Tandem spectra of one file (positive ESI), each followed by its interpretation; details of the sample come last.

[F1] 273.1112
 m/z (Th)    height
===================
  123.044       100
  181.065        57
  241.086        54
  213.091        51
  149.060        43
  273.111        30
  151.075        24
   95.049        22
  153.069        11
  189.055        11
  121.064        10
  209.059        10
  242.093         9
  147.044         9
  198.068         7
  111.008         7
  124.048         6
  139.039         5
C16H17O4+; most likely C16H16O4 as [M+H]+. No structure assigned. tR 117 s.
Chance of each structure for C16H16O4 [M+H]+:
3,3'-dimethoxystilbene-4,4'-diol, COc1cc(C=Cc2ccc(O)c(OC)c2)ccc1O, p=30%
COc1ccc(C=Cc2ccc(OC)c(O)c2)cc1O, p=7%
COc1cc(C=Cc2cccc(OC)c2O)ccc1O, p=6%
other, p=57%
Peak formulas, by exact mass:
95.049 C6H7O+
111.008 C5H3O3+
121.064 C8H9O+
123.044 C7H7O2+
139.039 C7H7O3+
147.044 C9H7O2+
149.060 C9H9O2+
151.075 C9H11O2+
153.069 C12H9+
181.065 C13H9O+ loss of C3H8O3
189.055 C11H9O3+ loss of C5H8O
209.059 C14H9O2+ loss of C2H8O2
213.091 C14H13O2+ loss of C2H4O2
241.086 C15H13O3+ loss of CH4O
273.111 C16H17O4+ precursor

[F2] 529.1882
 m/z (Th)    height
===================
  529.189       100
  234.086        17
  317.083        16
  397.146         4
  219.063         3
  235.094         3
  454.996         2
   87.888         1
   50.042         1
C22H34NaO13+; most likely C22H34O13 as [M+Na]+. No structure assigned. tR 125 s.
Peak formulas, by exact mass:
219.063 C10H12NaO4+
234.086 C11H15NaO4+•
235.094 C11H16NaO4+
317.083 C11H18NaO9+
397.146 C17H26NaO9+
529.189 C22H34NaO13+ precursor

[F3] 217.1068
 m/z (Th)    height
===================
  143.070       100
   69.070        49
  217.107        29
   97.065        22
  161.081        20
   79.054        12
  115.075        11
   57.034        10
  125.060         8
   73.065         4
Tentative composition C10H17O5+. tR 126 s.
Peak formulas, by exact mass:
57.034 C3H5O+
69.070 C5H9+
73.065 C4H9O+
79.054 C6H7+
97.065 C6H9O+
115.075 C6H11O2+
125.060 C7H9O2+ loss of C3H8O3
143.070 C7H11O3+ loss of C3H6O2
161.081 C7H13O4+ loss of C3H4O
217.107 C10H17O5+ precursor

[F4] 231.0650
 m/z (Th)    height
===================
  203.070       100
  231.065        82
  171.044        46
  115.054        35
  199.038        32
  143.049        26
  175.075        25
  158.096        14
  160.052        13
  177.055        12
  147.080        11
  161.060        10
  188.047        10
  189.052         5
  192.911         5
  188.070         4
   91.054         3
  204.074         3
The ion is C13H11O4+. tR 127 s.
Peak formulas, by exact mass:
115.054 C9H7+
143.049 C10H7O+ loss of C3H4O3
147.080 C10H11O+ loss of C3O3
160.052 C10H8O2+•
161.060 C10H9O2+ loss of C3H2O2
171.044 C11H7O2+ loss of C2H4O2
175.075 C11H11O2+ loss of C2O2
177.055 C10H9O3+ loss of C3H2O
188.047 C11H8O3+•
199.038 C12H7O3+ loss of CH4O
203.070 C12H11O3+ loss of CO
231.065 C13H11O4+ precursor

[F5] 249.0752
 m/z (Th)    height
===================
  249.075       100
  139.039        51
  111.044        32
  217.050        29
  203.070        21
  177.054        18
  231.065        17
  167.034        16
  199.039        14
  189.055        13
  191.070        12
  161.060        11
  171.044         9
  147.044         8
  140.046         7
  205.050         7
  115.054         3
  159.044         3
C13H13O5+; most likely C13H12O5 as [M+H]+. No structure assigned. tR 127 s.
Peak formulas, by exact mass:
111.044 C6H7O2+
115.054 C9H7+
139.039 C7H7O3+
140.046 C7H8O3+•
147.044 C9H7O2+
159.044 C10H7O2+ loss of C3H6O3
161.060 C10H9O2+ loss of C3H4O3
167.034 C8H7O4+ loss of C5H6O
171.044 C11H7O2+ loss of C2H6O3
177.054 C10H9O3+ loss of C3H4O2
189.055 C11H9O3+ loss of C2H4O2
191.070 C11H11O3+ loss of C2H2O2
199.039 C12H7O3+ loss of CH6O2
203.070 C12H11O3+ loss of CH2O2
205.050 C11H9O4+ loss of C2H4O
217.050 C12H9O4+ loss of CH4O
231.065 C13H11O4+ loss of H2O
249.075 C13H13O5+ precursor

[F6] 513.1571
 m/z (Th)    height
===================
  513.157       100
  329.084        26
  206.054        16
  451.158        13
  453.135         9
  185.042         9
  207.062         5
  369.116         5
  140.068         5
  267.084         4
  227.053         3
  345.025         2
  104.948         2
C21H30NaO13+; most likely C21H30O13 as [M+Na]+. No structure assigned. tR 131 s.
Chance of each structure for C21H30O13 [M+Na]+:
COc1cc(CO)cc(OC)c1OC1OC(COC(=O)CC(C)(O)CC(=O)O)C(O)C(O)C1O (in silico), p=15%
COc1cc(OC2OC(COC(=O)CC(C)(O)CC(=O)O)C(O)C(O)C2O)cc(OC)c1OC (in silico), p=6%
other, p=79%
Peak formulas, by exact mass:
185.042 C6H10NaO5+
206.054 C9H11NaO4+•
207.062 C9H12NaO4+
227.053 C8H12NaO6+
267.084 C11H16NaO6+
329.084 C12H18NaO9+
369.116 C15H22NaO9+
451.158 C20H28NaO10+ loss of CH2O3
453.135 C19H26NaO11+ loss of C2H4O2
513.157 C21H30NaO13+ precursor

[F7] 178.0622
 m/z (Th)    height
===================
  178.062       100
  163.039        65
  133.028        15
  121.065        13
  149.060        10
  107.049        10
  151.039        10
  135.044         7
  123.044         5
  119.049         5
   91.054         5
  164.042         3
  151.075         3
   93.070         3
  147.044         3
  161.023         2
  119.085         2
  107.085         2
Formula only (level 4): ion C10H10O3+; adduct uncertain. tR 133 s.
Peak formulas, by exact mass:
91.054 C7H7+ loss of C3H3O3
93.070 C7H9+ loss of C3HO3
107.049 C7H7O+ loss of C3H3O2
119.049 C8H7O+ loss of C2H3O2
121.065 C8H9O+ loss of C2HO2
123.044 C7H7O2+ loss of C3H3O
133.028 C8H5O2+ loss of C2H5O
135.044 C8H7O2+ loss of C2H3O
147.044 C9H7O2+ loss of CH3O
149.060 C9H9O2+ loss of CHO
151.039 C8H7O3+ loss of C2H3
163.039 C9H7O3+ loss of CH3
178.062 C10H10O3+ precursor

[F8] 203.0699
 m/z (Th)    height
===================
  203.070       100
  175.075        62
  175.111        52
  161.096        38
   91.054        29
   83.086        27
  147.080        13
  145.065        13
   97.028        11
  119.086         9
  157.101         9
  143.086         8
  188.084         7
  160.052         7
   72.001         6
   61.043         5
The ion is C12H11O3+. tR 135 s.
Peak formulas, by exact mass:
91.054 C7H7+
97.028 C5H5O2+
119.086 C9H11+ loss of C3O3
145.065 C10H9O+ loss of C2H2O2
147.080 C10H11O+ loss of C2O2
160.052 C10H8O2+•
175.075 C11H11O2+ loss of CO
203.070 C12H11O3+ precursor

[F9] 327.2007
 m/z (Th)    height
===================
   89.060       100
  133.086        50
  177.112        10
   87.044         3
The ion is C14H31O8+. tR 137 s.
Peak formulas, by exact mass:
89.060 C4H9O2+
133.086 C6H13O3+
177.112 C8H17O4+

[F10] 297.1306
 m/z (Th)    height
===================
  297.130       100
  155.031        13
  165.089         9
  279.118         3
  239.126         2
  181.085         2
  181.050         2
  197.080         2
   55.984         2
C13H22NaO6+; most likely C13H22O6 as [M+Na]+. No structure assigned. tR 138 s.
Peak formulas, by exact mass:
155.031 C5H8NaO4+
165.089 C8H14NaO2+
197.080 C10H13O4+
239.126 C11H20NaO4+ loss of C2H2O2
297.130 C13H22NaO6+ precursor

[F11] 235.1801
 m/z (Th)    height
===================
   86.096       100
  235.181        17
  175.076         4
C14H23N2O+; most likely C14H22N2O as [M+H]+. No structure assigned. tR 140 s.
Peak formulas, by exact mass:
86.096 C5H12N+
235.181 C14H23N2O+ precursor

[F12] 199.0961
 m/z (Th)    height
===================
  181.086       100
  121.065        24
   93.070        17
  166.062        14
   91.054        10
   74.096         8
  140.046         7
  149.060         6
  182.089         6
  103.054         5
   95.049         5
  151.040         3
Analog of (3,5-dimethoxyphenyl)methan-1-ol (COc1cc(CO)cc(OC)c1); mass difference +30.0106, +CH2O. (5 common, 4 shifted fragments) So [M+H]+ of C10H14O4. The scaffold is a hypothesis. tR 148 s.
Peak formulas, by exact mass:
91.054 C7H7+
93.070 C7H9+
95.049 C6H7O+
121.065 C8H9O+ loss of C2H6O3
166.062 C9H10O3+•
181.086 C10H13O3+ loss of H2O

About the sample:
Organism: Homo sapiens
Acquired on: Q Exactive
Treatment: baseline (normal sleep)
Time: visit 1
Extract: ethanol-water (9:1)
Method: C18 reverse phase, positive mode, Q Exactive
Material: stool
Dataset: ONR Primary - Stool
Tags: metabolomics, GNPS, Humans, Sleep
MassIVE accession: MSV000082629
